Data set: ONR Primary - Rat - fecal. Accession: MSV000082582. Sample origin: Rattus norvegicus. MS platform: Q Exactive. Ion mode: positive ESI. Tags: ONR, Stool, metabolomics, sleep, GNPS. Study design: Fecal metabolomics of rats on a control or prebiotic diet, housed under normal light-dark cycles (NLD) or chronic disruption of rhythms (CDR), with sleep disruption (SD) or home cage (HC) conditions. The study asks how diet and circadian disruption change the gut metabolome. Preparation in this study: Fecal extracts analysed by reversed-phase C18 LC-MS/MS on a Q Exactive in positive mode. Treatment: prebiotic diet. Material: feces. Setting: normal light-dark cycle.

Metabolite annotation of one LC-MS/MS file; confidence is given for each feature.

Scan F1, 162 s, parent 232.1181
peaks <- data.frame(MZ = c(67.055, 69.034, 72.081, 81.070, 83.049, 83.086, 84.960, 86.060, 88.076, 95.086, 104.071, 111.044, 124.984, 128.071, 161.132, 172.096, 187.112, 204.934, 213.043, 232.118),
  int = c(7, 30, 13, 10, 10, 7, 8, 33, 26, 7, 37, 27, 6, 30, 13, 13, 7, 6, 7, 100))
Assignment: Ion formula C10H18NO5+; adduct and structure open. Confidence 0.99.
Peaks:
- m/z 232.118 C10H18NO5+ (precursor)
- m/z 172.096 C8H14NO3+ (loss of C2H4O2)
- m/z 128.071 C6H10NO2+ (loss of C4H8O3)
- m/z 111.044 C6H7O2+ (loss of C4H11NO3)
- m/z 104.071 C4H10NO2+ (loss of C6H8O3)
- m/z 95.086 C7H11+ (loss of C3H7NO5)
- m/z 88.076 C4H10NO+ (loss of C6H8O4)
- m/z 86.060 C4H8NO+ (loss of C6H10O4)
- m/z 83.086 C6H11+ (loss of C4H7NO5)
- m/z 83.049 C5H7O+ (loss of C5H11NO4)
- m/z 81.070 C6H9+ (loss of C4H9NO5)
- m/z 72.081 C4H10N+ (loss of C6H8O5)
- m/z 69.034 C4H5O+ (loss of C6H13NO4)
- m/z 67.055 C5H7+ (loss of C5H11NO5)

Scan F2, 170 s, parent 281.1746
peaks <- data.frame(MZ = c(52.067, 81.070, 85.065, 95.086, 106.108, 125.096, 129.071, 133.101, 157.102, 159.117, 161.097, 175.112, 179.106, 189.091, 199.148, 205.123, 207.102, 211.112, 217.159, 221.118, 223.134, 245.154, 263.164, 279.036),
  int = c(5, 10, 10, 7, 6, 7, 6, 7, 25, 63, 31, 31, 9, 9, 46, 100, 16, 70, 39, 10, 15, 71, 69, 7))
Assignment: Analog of Eupasserin, dessarracenate (C=C1C(=O)OC2C=C(C)CC(O)C=C(C)CC(O)C12); mass difference +16.0313, +CH4. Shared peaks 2, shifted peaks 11. Likely C16H24O4, observed as [M+H]+. Treat the relationship as a lead only.
Peaks:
- m/z 263.164 C16H23O3+ (loss of H2O)
- m/z 245.154 C16H21O2+ (loss of 2 H2O)
- m/z 217.159 C15H21O+ (loss of CH2O2 + H2O)
- m/z 211.112 C15H15O+ (loss of CH10O3)
- m/z 207.102 C12H15O3+ (loss of C4H10O)
- m/z 205.123 C13H17O2+ (loss of C3H8O2)
- m/z 199.148 C15H19+ (loss of CH6O4)
- m/z 179.106 C11H15O2+ (loss of C5H10O2)
- m/z 161.097 C11H13O+ (loss of C5H12O3)
- m/z 159.117 C12H15+ (loss of C4H10O4)
- m/z 133.101 C10H13+ (loss of C6H12O4)

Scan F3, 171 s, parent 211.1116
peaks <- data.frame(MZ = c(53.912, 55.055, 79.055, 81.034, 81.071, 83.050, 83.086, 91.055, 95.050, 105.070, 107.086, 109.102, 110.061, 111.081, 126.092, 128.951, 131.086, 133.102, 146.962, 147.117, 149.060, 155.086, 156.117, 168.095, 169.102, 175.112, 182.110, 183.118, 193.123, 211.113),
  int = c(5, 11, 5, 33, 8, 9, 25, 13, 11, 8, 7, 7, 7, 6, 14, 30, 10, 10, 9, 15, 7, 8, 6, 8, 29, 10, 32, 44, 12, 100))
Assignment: Ion formula C15H15O+; adduct and structure open. Confidence 0.98.
Peaks:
- m/z 211.113 C15H15O+ (precursor)
- m/z 183.118 C14H15+ (loss of CO)
- m/z 182.110 C14H14+•
- m/z 169.102 C13H13+ (loss of C2H2O)
- m/z 155.086 C12H11+ (loss of C3H4O)
- m/z 131.086 C10H11+ (loss of C5H4O)
- m/z 111.081 C7H11O+ (loss of C8H4)
- m/z 107.086 C8H11+ (loss of C7H4O)
- m/z 105.070 C8H9+ (loss of C7H6O)
- m/z 95.050 C6H7O+ (loss of C9H8)
- m/z 91.055 C7H7+ (loss of C8H8O)
- m/z 83.050 C5H7O+ (loss of C10H8)
- m/z 81.071 C6H9+ (loss of C9H6O)
- m/z 81.034 C5H5O+ (loss of C10H10)
- m/z 79.055 C6H7+ (loss of C9H8O)
- m/z 55.055 C4H7+ (loss of C11H8O)

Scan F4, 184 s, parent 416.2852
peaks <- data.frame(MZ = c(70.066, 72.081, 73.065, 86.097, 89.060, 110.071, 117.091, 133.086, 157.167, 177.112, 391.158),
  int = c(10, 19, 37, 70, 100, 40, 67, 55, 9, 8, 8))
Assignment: Ion formula C18H42NO9+; adduct and structure open. Class: Organooxygen compounds. Confidence 1.00.
Peaks:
- m/z 177.112 C8H17O4+
- m/z 133.086 C6H13O3+
- m/z 117.091 C6H13O2+
- m/z 89.060 C4H9O2+
- m/z 73.065 C4H9O+

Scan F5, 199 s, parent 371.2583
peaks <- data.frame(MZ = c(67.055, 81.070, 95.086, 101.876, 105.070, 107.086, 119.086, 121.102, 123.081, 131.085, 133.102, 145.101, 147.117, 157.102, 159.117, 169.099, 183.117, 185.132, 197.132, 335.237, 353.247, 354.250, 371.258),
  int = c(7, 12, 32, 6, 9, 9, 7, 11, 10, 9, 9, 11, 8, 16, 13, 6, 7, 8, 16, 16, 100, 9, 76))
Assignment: Level 3: related to the [M+H-H2O]+ ion of ChenoDeoxyCholic acid, CC(CCC(=O)O)C1CCC2C3C(O)CC4CC(O)CCC4(C)C3CCC12C, with -H4 (-4.0313 Da). (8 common, 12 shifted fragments) Ion formula C24H35O3+. Treat the relationship as a lead only.
Peaks:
- m/z 371.258 C24H35O3+ (precursor)
- m/z 353.247 C24H33O2+ (loss of H2O)
- m/z 335.237 C24H31O+ (loss of 2 H2O)
- m/z 197.132 C15H17+ (loss of C9H18O3)
- m/z 185.132 C14H17+ (loss of C10H18O3)
- m/z 183.117 C14H15+ (loss of C10H20O3)
- m/z 159.117 C12H15+
- m/z 157.102 C12H13+
- m/z 147.117 C11H15+
- m/z 145.101 C11H13+
- m/z 133.102 C10H13+
- m/z 131.085 C10H11+
- m/z 121.102 C9H13+
- m/z 119.086 C9H11+
- m/z 107.086 C8H11+
- m/z 105.070 C8H9+
- m/z 95.086 C7H11+
- m/z 81.070 C6H9+
- m/z 67.055 C5H7+

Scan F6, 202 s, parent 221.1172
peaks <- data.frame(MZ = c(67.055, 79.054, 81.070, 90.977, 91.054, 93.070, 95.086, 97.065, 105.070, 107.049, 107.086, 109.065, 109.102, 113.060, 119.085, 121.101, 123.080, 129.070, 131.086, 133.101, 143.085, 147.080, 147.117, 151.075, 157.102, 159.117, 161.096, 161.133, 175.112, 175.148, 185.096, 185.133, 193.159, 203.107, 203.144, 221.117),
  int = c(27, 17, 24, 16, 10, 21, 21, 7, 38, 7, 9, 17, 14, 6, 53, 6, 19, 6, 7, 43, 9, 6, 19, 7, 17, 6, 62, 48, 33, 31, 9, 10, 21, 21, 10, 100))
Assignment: Ion formula C13H17O3+; adduct and structure open. Confidence 1.00.
Possible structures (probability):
- CC12CCC(=O)C(CCC(=O)O)C1CCC2=O as [M+H-H2O]+ 7%
- CC(=O)C=CC12OC1(C)C=CC(=O)C2(C)C as [M+H]+ 5%
- other 88%
Peaks:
- m/z 221.117 C13H17O3+ (precursor)
- m/z 203.107 C13H15O2+ (loss of H2O)
- m/z 185.096 C13H13O+ (loss of 2 H2O)
- m/z 175.112 C12H15O+ (loss of CH2O2)
- m/z 161.096 C11H13O+ (loss of C2H4O2)
- m/z 159.117 C12H15+ (loss of CH2O3)
- m/z 157.102 C12H13+ (loss of CH2O2 + H2O)
- m/z 151.075 C9H11O2+ (loss of C4H6O)
- m/z 147.117 C11H15+ (loss of C2H2O3)
- m/z 147.080 C10H11O+ (loss of C3H6O2)
- m/z 143.085 C11H11+ (loss of C2H6O3)
- m/z 133.101 C10H13+ (loss of C3H4O3)
- m/z 131.086 C10H11+ (loss of C3H6O3)
- m/z 129.070 C10H9+ (loss of C3H8O3)
- m/z 123.080 C8H11O+ (loss of C5H6O2)
- m/z 121.101 C9H13+ (loss of C4H4O3)
- m/z 119.085 C9H11+ (loss of C4H6O3)
- m/z 113.060 C6H9O2+ (loss of C7H8O)
- m/z 109.102 C8H13+ (loss of C5H4O3)
- m/z 109.065 C7H9O+ (loss of C6H8O2)
- m/z 107.086 C8H11+ (loss of C5H6O3)
- m/z 107.049 C7H7O+ (loss of C6H10O2)
- m/z 105.070 C8H9+ (loss of C5H8O3)
- m/z 97.065 C6H9O+ (loss of C7H8O2)
- m/z 95.086 C7H11+ (loss of C6H6O3)
- m/z 93.070 C7H9+ (loss of C6H8O3)
- m/z 91.054 C7H7+ (loss of C6H10O3)
- m/z 81.070 C6H9+ (loss of C7H8O3)
- m/z 79.054 C6H7+ (loss of C7H10O3)
- m/z 67.055 C5H7+ (loss of C8H10O3)

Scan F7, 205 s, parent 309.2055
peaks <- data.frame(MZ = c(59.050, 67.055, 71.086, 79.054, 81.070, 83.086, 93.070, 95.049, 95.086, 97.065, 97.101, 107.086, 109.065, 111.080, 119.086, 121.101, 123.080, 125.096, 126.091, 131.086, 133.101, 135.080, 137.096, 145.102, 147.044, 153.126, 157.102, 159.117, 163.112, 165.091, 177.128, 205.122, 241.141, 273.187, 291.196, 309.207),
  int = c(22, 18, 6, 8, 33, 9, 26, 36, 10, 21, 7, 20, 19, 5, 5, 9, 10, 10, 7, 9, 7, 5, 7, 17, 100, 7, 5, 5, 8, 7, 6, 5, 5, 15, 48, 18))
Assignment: Ion formula C18H29O4+; adduct and structure open. Confidence 1.00.
Peaks:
- m/z 309.207 C18H29O4+ (precursor)
- m/z 291.196 C18H27O3+ (loss of H2O)
- m/z 205.122 C13H17O2+ (loss of C5H12O2)
- m/z 177.128 C12H17O+ (loss of C6H12O3)
- m/z 165.091 C10H13O2+ (loss of C8H16O2)
- m/z 163.112 C11H15O+ (loss of C7H14O3)
- m/z 159.117 C12H15+ (loss of C6H14O4)
- m/z 157.102 C12H13+ (loss of C6H16O4)
- m/z 147.044 C9H7O2+ (loss of C9H22O2)
- m/z 145.102 C11H13+ (loss of C7H16O4)
- m/z 137.096 C9H13O+ (loss of C9H16O3)
- m/z 135.080 C9H11O+ (loss of C9H18O3)
- m/z 133.101 C10H13+ (loss of C8H16O4)
- m/z 131.086 C10H11+ (loss of C8H18O4)
- m/z 125.096 C8H13O+ (loss of C10H16O3)
- m/z 123.080 C8H11O+ (loss of C10H18O3)
- m/z 121.101 C9H13+ (loss of C9H16O4)
- m/z 119.086 C9H11+ (loss of C9H18O4)
- m/z 111.080 C7H11O+ (loss of C11H18O3)
- m/z 109.065 C7H9O+
- m/z 107.086 C8H11+
- m/z 97.101 C7H13+
- m/z 97.065 C6H9O+
- m/z 95.086 C7H11+
- m/z 95.049 C6H7O+
- m/z 93.070 C7H9+
- m/z 83.086 C6H11+
- m/z 81.070 C6H9+
- m/z 79.054 C6H7+
- m/z 71.086 C5H11+
- m/z 67.055 C5H7+
- m/z 59.050 C3H7O+

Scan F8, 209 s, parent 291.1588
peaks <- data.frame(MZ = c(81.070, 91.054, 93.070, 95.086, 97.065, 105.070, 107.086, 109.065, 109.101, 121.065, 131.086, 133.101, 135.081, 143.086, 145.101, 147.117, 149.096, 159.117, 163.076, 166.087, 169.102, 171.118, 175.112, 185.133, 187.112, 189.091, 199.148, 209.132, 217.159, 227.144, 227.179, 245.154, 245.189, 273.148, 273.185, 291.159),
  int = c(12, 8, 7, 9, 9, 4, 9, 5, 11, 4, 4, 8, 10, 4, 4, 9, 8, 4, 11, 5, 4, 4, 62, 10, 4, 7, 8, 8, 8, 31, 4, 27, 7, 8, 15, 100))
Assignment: Ion formula probably C17H23O4+. Confidence 0.72.
Peaks:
- m/z 291.159 C17H23O4+ (precursor)
- m/z 273.148 C17H21O3+ (loss of H2O)
- m/z 245.154 C16H21O2+ (loss of CH2O2)
- m/z 227.144 C16H19O+ (loss of CH2O2 + H2O)
- m/z 217.159 C15H21O+ (loss of C2H2O3)
- m/z 209.132 C16H17+ (loss of CH6O4)
- m/z 199.148 C15H19+ (loss of C2H4O4)
- m/z 189.091 C12H13O2+ (loss of C5H10O2)
- m/z 187.112 C13H15O+ (loss of C4H8O3)
- m/z 185.133 C14H17+ (loss of C3H6O4)
- m/z 175.112 C12H15O+ (loss of C5H8O3)
- m/z 171.118 C13H15+ (loss of C4H8O4)
- m/z 169.102 C13H13+ (loss of C4H10O4)
- m/z 163.076 C10H11O2+ (loss of C7H12O2)
- m/z 159.117 C12H15+ (loss of C5H8O4)
- m/z 149.096 C10H13O+ (loss of C7H10O3)
- m/z 147.117 C11H15+ (loss of C6H8O4)
- m/z 145.101 C11H13+ (loss of C6H10O4)
- m/z 143.086 C11H11+ (loss of C6H12O4)
- m/z 135.081 C9H11O+ (loss of C8H12O3)
- m/z 133.101 C10H13+ (loss of C7H10O4)
- m/z 131.086 C10H11+ (loss of C7H12O4)
- m/z 121.065 C8H9O+ (loss of C9H14O3)
- m/z 109.101 C8H13+ (loss of C9H10O4)
- m/z 109.065 C7H9O+ (loss of C10H14O3)
- m/z 107.086 C8H11+ (loss of C9H12O4)
- m/z 105.070 C8H9+ (loss of C9H14O4)
- m/z 97.065 C6H9O+ (loss of C11H14O3)
- m/z 95.086 C7H11+ (loss of C10H12O4)
- m/z 93.070 C7H9+ (loss of C10H14O4)
- m/z 91.054 C7H7+
- m/z 81.070 C6H9+

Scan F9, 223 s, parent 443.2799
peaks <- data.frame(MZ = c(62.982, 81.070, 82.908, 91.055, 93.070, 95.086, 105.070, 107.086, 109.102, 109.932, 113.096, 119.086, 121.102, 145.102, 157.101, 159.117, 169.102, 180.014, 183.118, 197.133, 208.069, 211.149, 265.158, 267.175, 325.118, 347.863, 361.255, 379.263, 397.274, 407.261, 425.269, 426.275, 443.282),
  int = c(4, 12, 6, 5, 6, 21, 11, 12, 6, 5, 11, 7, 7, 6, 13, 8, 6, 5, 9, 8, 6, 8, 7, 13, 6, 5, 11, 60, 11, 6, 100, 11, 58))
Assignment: Ion formula C27H39O5+; adduct and structure open. Confidence 1.00.
Peaks:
- m/z 443.282 C27H39O5+ (precursor)
- m/z 425.269 C27H37O4+ (loss of H2O)
- m/z 397.274 C26H37O3+ (loss of CH2O2)
- m/z 379.263 C26H35O2+ (loss of CH2O2 + H2O)
- m/z 267.175 C19H23O+ (loss of C8H16O4)
- m/z 265.158 C19H21O+ (loss of C8H18O4)
- m/z 211.149 C16H19+
- m/z 197.133 C15H17+
- m/z 183.118 C14H15+
- m/z 169.102 C13H13+
- m/z 159.117 C12H15+
- m/z 157.101 C12H13+
- m/z 145.102 C11H13+
- m/z 121.102 C9H13+
- m/z 119.086 C9H11+
- m/z 113.096 C7H13O+
- m/z 109.102 C8H13+
- m/z 107.086 C8H11+
- m/z 105.070 C8H9+
- m/z 95.086 C7H11+
- m/z 93.070 C7H9+
- m/z 91.055 C7H7+
- m/z 81.070 C6H9+

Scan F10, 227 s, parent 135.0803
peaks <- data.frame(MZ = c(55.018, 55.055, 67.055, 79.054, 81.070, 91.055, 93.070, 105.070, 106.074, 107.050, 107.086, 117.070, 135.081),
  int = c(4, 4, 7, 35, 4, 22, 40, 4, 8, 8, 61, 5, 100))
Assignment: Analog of Safranal (CC1=C(C=O)C(C)(C)CC=C1); mass difference -16.0313, -CH4. (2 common, 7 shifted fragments) That gives C9H10O ([M+H]+). Treat the relationship as a lead only.
Peaks:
- m/z 135.081 C9H11O+ (precursor)
- m/z 117.070 C9H9+ (loss of H2O)
- m/z 107.086 C8H11+ (loss of CO)
- m/z 107.050 C7H7O+ (loss of C2H4)
- m/z 105.070 C8H9+ (loss of CH2O)
- m/z 93.070 C7H9+ (loss of C2H2O)
- m/z 91.055 C7H7+ (loss of C2H4O)
- m/z 81.070 C6H9+ (loss of C3H2O)
- m/z 79.054 C6H7+ (loss of C3H4O)
- m/z 67.055 C5H7+ (loss of C4H4O)

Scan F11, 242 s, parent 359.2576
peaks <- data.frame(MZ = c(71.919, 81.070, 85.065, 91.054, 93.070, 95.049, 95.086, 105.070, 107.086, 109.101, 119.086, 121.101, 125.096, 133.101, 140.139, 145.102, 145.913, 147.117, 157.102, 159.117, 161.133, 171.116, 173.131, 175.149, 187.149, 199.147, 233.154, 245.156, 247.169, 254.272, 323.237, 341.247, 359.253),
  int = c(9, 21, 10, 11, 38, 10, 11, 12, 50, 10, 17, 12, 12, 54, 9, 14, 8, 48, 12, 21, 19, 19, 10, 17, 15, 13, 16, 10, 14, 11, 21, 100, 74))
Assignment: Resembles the [M+H-H2O]+ spectrum of Deoxycholic acid (CC(CCC(=O)O)C1CCC2C3CCC4CC(O)CCC4(C)C3CC(O)C12C, m/z 375.2894); the precursor differs by -CH4. 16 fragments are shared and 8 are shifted. Ion formula C23H35O3+. The formula is firmer than the structure.
Peaks:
- m/z 341.247 C23H33O2+ (loss of H2O)
- m/z 323.237 C23H31O+ (loss of 2 H2O)
- m/z 187.149 C14H19+ (loss of C9H16O3)
- m/z 175.149 C13H19+ (loss of C10H16O3)
- m/z 171.116 C13H15+ (loss of C10H20O3)
- m/z 161.133 C12H17+ (loss of C11H18O3)
- m/z 159.117 C12H15+
- m/z 157.102 C12H13+
- m/z 147.117 C11H15+
- m/z 145.102 C11H13+
- m/z 133.101 C10H13+
- m/z 121.101 C9H13+
- m/z 119.086 C9H11+
- m/z 109.101 C8H13+
- m/z 107.086 C8H11+
- m/z 105.070 C8H9+
- m/z 95.086 C7H11+
- m/z 93.070 C7H9+
- m/z 91.054 C7H7+
- m/z 85.065 C5H9O+
- m/z 81.070 C6H9+

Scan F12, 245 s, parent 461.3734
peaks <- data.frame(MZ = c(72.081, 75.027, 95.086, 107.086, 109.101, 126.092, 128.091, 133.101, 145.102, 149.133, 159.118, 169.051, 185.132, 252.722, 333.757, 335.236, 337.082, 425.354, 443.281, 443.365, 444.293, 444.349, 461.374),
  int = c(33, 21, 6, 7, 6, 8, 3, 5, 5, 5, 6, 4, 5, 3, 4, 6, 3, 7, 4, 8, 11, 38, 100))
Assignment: Ion formula C28H49N2O3+; adduct and structure open. Confidence 0.99.
Possible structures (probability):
- Putrescine-CA, CC(CCC(=O)NCCCCN)C1CCC2C3C(O)CC4CC(O)CCC4(C)C3CC(O)C12C as [M+H-H2O]+ 16%
- CC(CCC(=O)NCCCCN)C1CCC2C3CCC4CC(O)CCC4(C)C3CC(=O)C12C as [M+H]+ (in silico) 5%
- CC(CCC(=O)NCCCCN)C1CCC2C3C(=O)CC4CC(O)CCC4(C)C3CCC12C as [M+H]+ (in silico) 4%
- other 75%
Peaks:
- m/z 461.374 C28H49N2O3+ (precursor)
- m/z 444.349 C28H46NO3+ (loss of NH3)
- m/z 443.365 C28H47N2O2+ (loss of H2O)
- m/z 425.354 C28H45N2O+ (loss of 2 H2O)
- m/z 185.132 C14H17+
- m/z 159.118 C12H15+
- m/z 149.133 C11H17+
- m/z 145.102 C11H13+
- m/z 133.101 C10H13+
- m/z 126.092 C7H12NO+
- m/z 109.101 C8H13+
- m/z 107.086 C8H11+
- m/z 95.086 C7H11+
- m/z 72.081 C4H10N+

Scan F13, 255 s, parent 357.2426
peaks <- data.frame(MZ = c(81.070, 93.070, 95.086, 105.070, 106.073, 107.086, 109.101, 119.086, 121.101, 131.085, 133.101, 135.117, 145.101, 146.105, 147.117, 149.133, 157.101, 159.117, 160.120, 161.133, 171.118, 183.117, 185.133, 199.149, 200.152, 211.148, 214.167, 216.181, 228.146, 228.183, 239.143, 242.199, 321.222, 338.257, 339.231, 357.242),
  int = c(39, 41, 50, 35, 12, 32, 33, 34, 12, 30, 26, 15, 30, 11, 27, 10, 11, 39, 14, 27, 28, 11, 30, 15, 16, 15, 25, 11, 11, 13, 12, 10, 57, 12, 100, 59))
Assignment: Ion formula C23H33O3+; adduct and structure open. Confidence 0.99.
Possible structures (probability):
- Digitoxigenin, CC12CCC(O)CC1CCC1C2CCC2(C)C(C3=CC(=O)OC3)CCC12O as [M+H-H2O]+ 8%
- CC12CCC(O)CC1=CCC1C2CCC2(C)C1C1CC1C21CCC(=O)O1 as [M+H]+ 6%
- 20,22-dihydrodigoxigenin, CC12CCC(O)CC1CCC1C2CC(O)C2(C)C(C3COC(=O)C3)CCC12O as [M+H-2H2O]+ 4%
- other 82%
Peaks:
- m/z 357.242 C23H33O3+ (precursor)
- m/z 339.231 C23H31O2+ (loss of H2O)
- m/z 321.222 C23H29O+ (loss of 2 H2O)
- m/z 239.143 C17H19O+ (loss of C6H14O2)
- m/z 211.148 C16H19+ (loss of C7H14O3)
- m/z 199.149 C15H19+ (loss of C8H14O3)
- m/z 185.133 C14H17+ (loss of C9H16O3)
- m/z 183.117 C14H15+ (loss of C9H18O3)
- m/z 171.118 C13H15+ (loss of C10H18O3)
- m/z 161.133 C12H17+ (loss of C11H16O3)
- m/z 159.117 C12H15+ (loss of C11H18O3)
- m/z 157.101 C12H13+
- m/z 149.133 C11H17+
- m/z 147.117 C11H15+
- m/z 145.101 C11H13+
- m/z 135.117 C10H15+
- m/z 133.101 C10H13+
- m/z 131.085 C10H11+
- m/z 121.101 C9H13+
- m/z 119.086 C9H11+
- m/z 109.101 C8H13+
- m/z 107.086 C8H11+
- m/z 105.070 C8H9+
- m/z 95.086 C7H11+
- m/z 93.070 C7H9+
- m/z 81.070 C6H9+

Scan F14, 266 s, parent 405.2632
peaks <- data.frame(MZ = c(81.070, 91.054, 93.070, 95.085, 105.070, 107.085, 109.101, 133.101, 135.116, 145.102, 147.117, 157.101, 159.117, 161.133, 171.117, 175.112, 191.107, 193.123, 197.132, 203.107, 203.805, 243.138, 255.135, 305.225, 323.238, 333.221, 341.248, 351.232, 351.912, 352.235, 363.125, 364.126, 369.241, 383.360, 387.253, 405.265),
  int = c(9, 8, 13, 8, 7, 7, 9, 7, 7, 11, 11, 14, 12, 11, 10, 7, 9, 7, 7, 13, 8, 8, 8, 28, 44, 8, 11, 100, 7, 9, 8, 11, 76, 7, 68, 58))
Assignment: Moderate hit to 3a-7,12-diketo-cholanic-acid, CC(CCC(=O)O)C1CCC2C3C(=O)CC4CC(O)CCC4(C)C3CC(=O)C12C; C24H36O5 as [M+H]+. The formula is firmer than the structure.
Peaks:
- m/z 405.265 C24H37O5+ (precursor)
- m/z 387.253 C24H35O4+ (loss of H2O)
- m/z 351.232 C24H31O2+ (loss of 3 H2O)
- m/z 341.248 C23H33O2+ (loss of CH2O2 + H2O)
- m/z 333.221 C24H29O+ (loss of H8O4)
- m/z 323.238 C23H31O+ (loss of CH6O4)
- m/z 243.138 C16H19O2+ (loss of C8H18O3)
- m/z 171.117 C13H15+
- m/z 161.133 C12H17+
- m/z 159.117 C12H15+
- m/z 157.101 C12H13+
- m/z 147.117 C11H15+
- m/z 145.102 C11H13+
- m/z 133.101 C10H13+
- m/z 109.101 C8H13+
- m/z 107.085 C8H11+
- m/z 105.070 C8H9+
- m/z 95.085 C7H11+
- m/z 93.070 C7H9+

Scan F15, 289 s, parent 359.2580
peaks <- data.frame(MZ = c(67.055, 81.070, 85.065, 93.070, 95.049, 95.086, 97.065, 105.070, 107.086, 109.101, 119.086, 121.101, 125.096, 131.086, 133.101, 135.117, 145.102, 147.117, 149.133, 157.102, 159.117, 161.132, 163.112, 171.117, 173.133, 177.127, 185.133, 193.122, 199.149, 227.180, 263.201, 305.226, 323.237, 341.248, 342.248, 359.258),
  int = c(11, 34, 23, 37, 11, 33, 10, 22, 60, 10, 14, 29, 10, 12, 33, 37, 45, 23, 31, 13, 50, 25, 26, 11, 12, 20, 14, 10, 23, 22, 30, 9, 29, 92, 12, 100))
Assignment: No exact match. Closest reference: Deoxycholic acid, CC(CCC(=O)O)C1CCC2C3CCC4CC(O)CCC4(C)C3CC(O)C12C ([M+H-H2O]+ 375.2894), shifted by -16.0313 (-CH4). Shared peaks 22, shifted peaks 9. That gives C23H35O3+. The formula is firmer than the structure.
Peaks:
- m/z 359.258 C23H35O3+ (precursor)
- m/z 341.248 C23H33O2+ (loss of H2O)
- m/z 323.237 C23H31O+ (loss of 2 H2O)
- m/z 305.226 C23H29+ (loss of 3 H2O)
- m/z 227.180 C17H23+ (loss of C6H12O3)
- m/z 199.149 C15H19+ (loss of C8H16O3)
- m/z 193.122 C12H17O2+ (loss of C11H18O)
- m/z 185.133 C14H17+ (loss of C9H18O3)
- m/z 173.133 C13H17+ (loss of C10H18O3)
- m/z 171.117 C13H15+ (loss of C10H20O3)
- m/z 161.132 C12H17+ (loss of C11H18O3)
- m/z 159.117 C12H15+
- m/z 157.102 C12H13+
- m/z 149.133 C11H17+
- m/z 147.117 C11H15+
- m/z 145.102 C11H13+
- m/z 135.117 C10H15+
- m/z 133.101 C10H13+
- m/z 131.086 C10H11+
- m/z 121.101 C9H13+
- m/z 119.086 C9H11+
- m/z 109.101 C8H13+
- m/z 107.086 C8H11+
- m/z 105.070 C8H9+
- m/z 95.086 C7H11+
- m/z 93.070 C7H9+
- m/z 85.065 C5H9O+
- m/z 81.070 C6H9+
- m/z 67.055 C5H7+

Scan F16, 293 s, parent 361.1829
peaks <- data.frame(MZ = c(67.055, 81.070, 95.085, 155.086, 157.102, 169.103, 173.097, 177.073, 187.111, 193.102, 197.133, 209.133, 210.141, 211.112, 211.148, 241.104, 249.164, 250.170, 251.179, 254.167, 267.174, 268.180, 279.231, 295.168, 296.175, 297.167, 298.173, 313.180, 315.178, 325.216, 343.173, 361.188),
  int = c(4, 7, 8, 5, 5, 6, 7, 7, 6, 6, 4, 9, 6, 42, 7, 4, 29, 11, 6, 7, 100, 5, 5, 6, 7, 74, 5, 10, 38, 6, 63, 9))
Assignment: The ion is best explained as C21H29O3S+.
Peaks:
- m/z 361.188 C21H29O3S+ (precursor)
- m/z 343.173 C21H27O2S+ (loss of H2O)
- m/z 315.178 C20H27OS+ (loss of CH2O2)
- m/z 313.180 C20H25O3+ (loss of CH4S)
- m/z 297.167 C20H25S+ (loss of CH2O2 + H2O)
- m/z 267.174 C19H23O+ (loss of C2H6O2S)
- m/z 251.179 C19H23+ (loss of C2H6O3S)
- m/z 249.164 C19H21+ (loss of C2H8O3S)
- m/z 241.104 C16H17S+ (loss of C5H12O3)
- m/z 211.148 C16H19+ (loss of C5H10O3S)
- m/z 211.112 C15H15O+ (loss of C6H14O2S)
- m/z 209.133 C16H17+ (loss of C5H12O3S)
- m/z 197.133 C15H17+ (loss of C6H12O3S)
- m/z 193.102 C15H13+ (loss of C6H16O3S)
- m/z 177.073 C11H13S+ (loss of C10H16O3)
- m/z 173.097 C12H13O+ (loss of C9H16O2S)
- m/z 157.102 C12H13+
- m/z 155.086 C12H11+
- m/z 95.085 C7H11+
- m/z 81.070 C6H9+

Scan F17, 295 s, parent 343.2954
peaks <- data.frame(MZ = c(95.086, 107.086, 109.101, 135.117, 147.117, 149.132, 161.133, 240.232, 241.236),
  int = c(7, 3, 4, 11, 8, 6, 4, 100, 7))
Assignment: Ion formula C19H39N2O3+; adduct and structure open. Class: Carboxylic acids and derivatives. Confidence 1.00.
Peaks:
- m/z 240.232 C15H30NO+ (loss of C4H9NO2)
- m/z 149.132 C11H17+ (loss of C8H22N2O3)
- m/z 147.117 C11H15+ (loss of C8H24N2O3)
- m/z 135.117 C10H15+
- m/z 95.086 C7H11+

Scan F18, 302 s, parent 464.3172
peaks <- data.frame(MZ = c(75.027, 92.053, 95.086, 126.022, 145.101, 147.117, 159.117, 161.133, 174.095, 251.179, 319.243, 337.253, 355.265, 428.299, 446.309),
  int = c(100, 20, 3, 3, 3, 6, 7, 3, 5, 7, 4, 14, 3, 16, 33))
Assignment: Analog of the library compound (CSCCNC1CCC2(C)C(C1)CC(O)C1C2CC(O)C2(C)C(C(C)CCC(=O)O)CCC12); mass difference -18.0106, -H2O. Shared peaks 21, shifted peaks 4. Ion formula C27H46NO3S+. The link is tentative.
Peaks:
- m/z 446.309 C27H44NO2S+ (loss of H2O)
- m/z 428.299 C27H42NOS+ (loss of 2 H2O)
- m/z 355.265 C24H35O2+ (loss of C3H11NOS)
- m/z 337.253 C24H33O+ (loss of C3H13NO2S)
- m/z 319.243 C24H31+ (loss of C3H15NO3S)
- m/z 161.133 C12H17+
- m/z 159.117 C12H15+
- m/z 147.117 C11H15+
- m/z 145.101 C11H13+
- m/z 95.086 C7H11+
- m/z 92.053 C3H10NS+
- m/z 75.027 C3H7S+
